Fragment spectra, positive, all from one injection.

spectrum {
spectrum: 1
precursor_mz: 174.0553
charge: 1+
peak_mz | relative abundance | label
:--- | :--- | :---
156.9638 | 38 | 
147.0618 | 92 | 
146.0605 | 473 | C9H8NO+ (CO lost)
138.9496 | 43 | 
129.0525 | 151 | 
128.0493 | 999 | C9H6N+ (CH2O2 lost)
90.9021 | 59 | 
77.0396 | 32 | 
}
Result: The ion is C10H8NO2+. Likely class: Indoles and derivatives. Estimated probability 1.00. RT 1.4 min.
Candidates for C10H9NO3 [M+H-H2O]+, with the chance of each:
  (2-oxo-2,3-dihydro-1H-indol-3-yl)acetic acid, O=C(O)CC1C(O)=Nc2ccccc21: 0.30
  none of these: 0.70

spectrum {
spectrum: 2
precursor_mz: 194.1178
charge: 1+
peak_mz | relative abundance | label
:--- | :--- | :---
192.1036 | 224 | 
179.0281 | 220 | 
151.0348 | 92 | 
150.0905 | 139 | C9H12NO+ (C2H4O lost)
149.0159 | 76 | 
147.0598 | 167 | 
146.0598 | 999 | C9H8NO+ (C2H8O lost)
135.0438 | 235 | C8H7O2+ (C3H9N lost)
134.0619 | 117 | 
134.0047 | 48 | 
133.0765 | 53 | 
133.0520 | 60 | 
132.0446 | 275 | C8H6NO+ (C3H10O lost)
130.0663 | 67 | C9H8N+ (C2H8O2 lost)
129.0538 | 76 | 
128.0494 | 648 | C9H6N+ (C2H10O2 lost)
108.0511 | 72 | 
107.0486 | 200 | C7H7O+ (C4H9NO lost)
105.0701 | 77 | C8H9+ (C3H7NO2 lost)
91.0546 | 62 | C7H7+ (C4H9NO2 lost)
}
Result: The ion is C11H16NO2+. Estimated probability 0.99. RT 2.7 min.

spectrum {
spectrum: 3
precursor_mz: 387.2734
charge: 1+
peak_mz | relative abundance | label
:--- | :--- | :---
206.1348 | 125 | 
205.1315 | 999 | C10H18N2NaO+ (C10H18N2O lost)
178.1203 | 272 | C9H17NNaO+
}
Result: The ion is C20H36N4NaO2+. Estimated probability 0.98. RT 3.7 min.

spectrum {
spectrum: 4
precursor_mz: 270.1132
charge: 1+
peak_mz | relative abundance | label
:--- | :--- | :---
270.1091 | 133 | 
253.1123 | 74 | 
252.1035 | 608 | C16H14NO2+ (H2O lost)
251.0967 | 75 | 
242.1180 | 107 | C15H16NO2+ (CO lost)
234.0925 | 159 | C16H12NO+ (2 H2O lost)
226.0928 | 51 | 
225.0963 | 81 | 
207.0857 | 116 | 
206.0962 | 179 | C15H12N+ (CH2O2 + H2O lost)
178.0742 | 61 | 
165.0732 | 115 | 
164.0715 | 999 | C9H10NO2+ (C7H6O lost)
163.0369 | 48 | 
152.0702 | 129 | C8H10NO2+ (C8H6O lost)
151.0626 | 84 | 
148.0859 | 49 | 
148.0511 | 47 | 
137.0590 | 318 | C8H9O2+ (C8H7NO lost)
137.0167 | 48 | 
135.0798 | 52 | C9H11O+ (C7H5NO2 lost)
135.0420 | 79 | 
131.0031 | 76 | 
123.0835 | 55 | 
123.0466 | 77 | 
119.0872 | 51 | 
119.0473 | 60 | 
105.0331 | 58 | C7H5O+ (C9H11NO2 lost)
91.0541 | 244 | C7H7+ (C9H9NO3 lost)
}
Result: C16H16NO3+; most likely C16H15NO3 as [M+H]+. No structure assigned. Estimated probability 0.93. RT 3.7 min.
Candidates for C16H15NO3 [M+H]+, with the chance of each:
  O=C(c1ccccc1)C1NCCc2cc(O)c(O)cc21 (in silico): 0.17
  none of these: 0.83

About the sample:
Sample origin: Ceratotherium simum simum
Acquired on: maXis
Preparation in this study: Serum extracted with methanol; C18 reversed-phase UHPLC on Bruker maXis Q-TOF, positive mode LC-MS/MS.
Sample: material: serum; extract: methanol; treatment: digested
Dataset: SD Zoo - Rhino serum - 2020
Repository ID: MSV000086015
